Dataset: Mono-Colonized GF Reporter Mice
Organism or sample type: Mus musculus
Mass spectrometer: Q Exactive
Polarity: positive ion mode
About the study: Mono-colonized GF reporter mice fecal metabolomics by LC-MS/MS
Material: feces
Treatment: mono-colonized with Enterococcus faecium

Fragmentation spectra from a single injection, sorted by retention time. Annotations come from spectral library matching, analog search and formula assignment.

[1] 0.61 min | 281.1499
55.055 4 C4H7+
60.081 7
70.065 5
72.081 76 C4H10N+
80.948 3
84.081 7
91.888 4
107.049 3
120.081 5
134.060 8
136.076 26 C8H10NO+
164.930 4
182.082 15 C9H12NO3+
195.114 3
235.144 30 C13H19N2O2+
236.148 3
281.150 100 precursor
What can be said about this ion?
Formula C14H20N2O4, ion [M+H]+. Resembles Val-Tyr (CC(C)C(N)C(=O)NC(Cc1ccc(O)cc1)C(=O)O) but not peak for peak; possibly an isomer. Compound class: Organic acids and derivatives > Carboxylic acids and derivatives.

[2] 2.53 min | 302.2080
86.097 100 C5H12N+
87.100 6
132.102 14 C6H14NO2+
143.118 36 C7H15N2O+
144.122 5
159.092 5
171.113 13
189.124 10 C8H17N2O3+
Annotation?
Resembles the [M+H]+ spectrum of Leucylvaline (CC(C)CC(N)C(=O)NC(C(=O)O)C(C)C, m/z 231.1703); the precursor differs by +C3H5NO. So [M+H]+ of C14H27N3O4. The scaffold is a hypothesis.

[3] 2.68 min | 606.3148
70.065 46 C4H8N+
72.081 6 C4H10N+
136.076 19 C8H10NO+
215.139 100 C10H19N2O3+
216.143 10
265.119 7 C13H17N2O4+
293.114 12 C14H17N2O5+
Best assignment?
The ion is C29H44N5O9+.

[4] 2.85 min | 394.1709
70.065 6
84.081 5
86.097 21
95.086 10 C7H11+
109.101 17 C8H13+
119.010 5
120.081 11
137.097 9 C9H13O+
149.024 6 C8H5O3+
152.166 5
155.107 26 C9H15O2+
165.091 100 C10H13O2+
166.094 9
183.102 37 C10H15O3+
201.113 12 C10H17O4+
201.124 15
268.121 6
286.113 5 C9H20NO9+
310.743 7
339.852 6
350.866 6
374.113 5
Best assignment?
The ion is C16H28NO10+.

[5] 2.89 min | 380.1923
69.070 20 C5H9+
81.070 19 C6H9+
84.081 10
93.070 20 C7H9+
95.086 56 C7H11+
97.065 8 C6H9O+
99.044 17 C5H7O2+
107.086 8 C8H11+
109.101 52 C8H13+
113.060 22 C6H9O2+
116.071 7
120.081 12
123.117 59 C9H15+
133.101 22 C10H13+
141.019 26 C6H5O4+
151.112 100 C10H15O+
152.115 22
169.123 97 C10H17O2+
170.126 10
242.844 8
291.195 9
299.140 9
Identity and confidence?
Likely formula C16H26O9 ([M+NH4]+, ion C16H30NO9+).

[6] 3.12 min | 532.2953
95.086 9 C7H11+
105.070 5 C8H9+
121.102 5 C9H13+
126.022 100 C2H8NO3S+
131.086 5 C10H11+
145.101 7 C11H13+
159.117 9 C12H15+
161.132 9 C12H17+
165.091 17 C10H13O2+
173.133 5 C13H17+
199.149 5 C15H19+
208.064 30 C7H14NO4S+
211.148 7 C16H19+
225.164 5
253.195 6
317.226 6
335.237 19 C24H31O+
336.241 6
353.247 7 C24H33O2+
460.251 5
462.267 13
478.264 7
What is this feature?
Level 3: related to the [M+H]+ ion of (((3a,7a,22S)-3,7,22-trihydroxy-24-oxocholan-24-yl)amino)ethanesulfonic acid, CC(CC(O)C(=O)NCCS(=O)(=O)O)C1CCC2C3C(O)CC4CC(O)CCC4(C)C3CCC12C, with +O (+15.9949 Da). So [M+H]+ of C26H45NO8S. The link is tentative.

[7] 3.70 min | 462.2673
81.070 11 C6H9+
105.070 10 C8H9+
107.086 14 C8H11+
119.086 11 C9H11+
126.022 100 C2H8NO3S+
133.101 14 C10H13+
145.101 11 C11H13+
147.117 10 C11H15+
157.101 9 C12H13+
159.117 20 C12H15+
185.133 12 C14H17+
199.149 19 C15H19+
208.064 22 C7H14NO4S+
209.133 32 C16H17+
213.164 16 C16H21+
225.164 10 C17H21+
227.143 27 C16H19O+
227.179 14 C17H23+
319.242 33 C24H31+
337.253 51 C24H33O+
338.256 13
462.267 26 precursor
What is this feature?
Ion formula probably C26H40NO4S+. Possibly formed in the source.

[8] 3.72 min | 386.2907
53.988 7
57.076 7
59.090 7
60.081 13 C3H10N+
60.999 9
67.055 8 C5H7+
81.026 8
85.029 100 C4H5O2+
89.060 10
91.889 24
95.086 16 C7H11+
105.070 10 C8H9+
107.086 10 C8H11+
109.101 11 C8H13+
135.117 13 C10H15+
137.097 9 C9H13O+
189.164 13 C14H21+
193.159 25 C13H21O+
281.135 9
344.162 11
347.936 8
386.290 50 precursor
Best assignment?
CAR 14:1;O, C21H39NO5, [M+H]+; acylcarnitine by its class-specific fragments.

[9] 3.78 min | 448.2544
67.055 9 C5H7+
81.070 46 C6H9+
95.086 89 C7H11+
97.101 7 C7H13+
107.086 18 C8H11+
109.101 72 C8H13+
110.105 7
121.101 40 C9H13+
123.117 21 C9H15+
135.117 8 C10H15+
137.133 13 C10H17+
163.112 10 C11H15O+
177.164 25 C13H21+
181.123 6 C11H17O2+
191.180 6 C14H23+
201.164 17 C15H21+
219.174 20 C15H23O+
237.185 100 C15H25O2+
238.188 24
257.118 6
271.096 24
272.100 21
Best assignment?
Likely formula C21H34O9 ([M+NH4]+, ion C21H38NO9+).

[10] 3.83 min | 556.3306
81.070 17 C6H9+
93.070 14 C7H9+
95.086 23 C7H11+
97.101 15
107.086 13 C8H11+
109.101 16 C8H13+
121.101 15 C9H13+
126.022 100 C2H8NO3S+
133.102 13 C10H13+
135.117 13 C10H15+
145.102 18 C11H13+
147.117 16 C11H15+
157.101 14 C12H13+
159.117 26 C12H15+
161.133 24 C12H17+
199.149 14 C15H19+
211.149 17 C16H19+
253.195 27
267.211 12
269.190 21 C19H25O+
377.284 18 C27H37O+
395.295 16 C27H39O2+
What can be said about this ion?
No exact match. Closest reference: (((3a,4b,7a)-3,4,7-trihydroxy-24-oxocholan-24-yl)amino)ethanesulfonic acid, CC(CCC(=O)NCCS(=O)(=O)O)C1CCC2C3C(O)CC4C(O)C(O)CCC4(C)C3CCC12C ([M+H-H2O]+ 498.2884), shifted by +58.0419 (+C3H6O). Ion formula C29H50NO7S+. The link is tentative.

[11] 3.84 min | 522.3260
81.070 18 C6H9+
95.086 20 C7H11+
107.086 12 C8H11+
109.101 15 C8H13+
119.086 12 C9H11+
121.102 14 C9H13+
126.022 100 C2H8NO3S+
133.101 10 C10H13+
135.117 10 C10H15+
145.102 12 C11H13+
147.117 11 C11H15+
148.004 11
149.133 11 C11H17+
159.117 27 C12H15+
161.132 21 C12H17+
171.117 10 C13H15+
175.149 12 C13H19+
199.149 12 C15H19+
241.195 10 C18H25+
253.195 11 C19H25+
379.300 15 C27H39O+
504.314 15
What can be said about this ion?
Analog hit: (((3a,4b,7a)-3,4,7-trihydroxy-24-oxocholan-24-yl)amino)ethanesulfonic acid | CC(CCC(=O)NCCS(=O)(=O)O)C1CCC2C3C(O)CC4C(O)C(O)CCC4(C)C3CCC12C | [M+H-2H2O]+ | delta +42.0470 | +C3H6. Ion formula C29H48NO5S+. The formula is firmer than the structure.

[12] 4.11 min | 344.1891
67.055 9 C5H7+
71.086 26 C5H11+
81.070 25 C6H9+
88.039 23 C3H6NO2+
90.977 17
95.086 27 C7H11+
96.044 12 C5H6NO+
121.101 9 C9H13+
122.027 15 C3H8NO2S+
137.133 11 C10H17+
139.021 19 C7H7OS+
154.032 9 C7H8NOS+
155.143 27 C10H19O+
222.185 100 C14H24NO+
223.169 23 C14H23O2+
223.189 22
239.147 90 C14H23OS+
240.150 14
240.196 22 C14H26NO2+
258.154 14 C13H24NO2S+
280.173 27 C16H26NOS+
344.189 50 precursor
Best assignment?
Likely formula C17H29NO4S ([M+H]+, ion C17H30NO4S+).

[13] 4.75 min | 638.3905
95.086 11 C7H11+
109.101 11 C8H13+
119.086 7 C9H11+
133.102 8 C10H13+
135.117 11 C10H15+
141.019 12 C6H5O4+
151.076 100 C9H11O2+
152.079 7
165.091 6 C10H13O2+
171.099 6
175.075 8 C11H11O2+
184.925 6
191.107 24 C12H15O2+
203.180 10 C15H23+
205.122 9 C13H17O2+
217.086 10 C13H13O3+
219.138 11 C14H19O2+
247.097 6 C14H15O4+
538.944 6
565.720 6
601.594 6
629.229 6
Identity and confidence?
Likely formula C34H52O10 ([M+NH4]+, ion C34H56NO10+). Class: Prenol lipids.

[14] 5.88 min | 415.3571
57.070 4 C4H9+
71.086 6 C5H11+
90.977 4
119.086 16 C9H11+
151.076 100 C9H11O2+
152.079 9
191.107 18 C12H15O2+
205.122 6 C13H17O2+
Which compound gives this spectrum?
The ion is C28H47O2+.
Ranked candidates for C28H46O2 [M+H]+: CC(C)=CCCC(C)CCCC(C)CCCC1(C)CCc2cc(O)c(C)c(C)c2O1, p=0.23 | CC(=CCCC1(C)CCc2c(C)c(O)cc(C)c2O1)CCCC(C)CCCC(C)C, p=0.16 | CC(=CCC1=C(C)C(=O)C=C(C)C1=O)CCCC(C)CCCC(C)CCCC(C)C, p=0.03 | something else, p=0.58
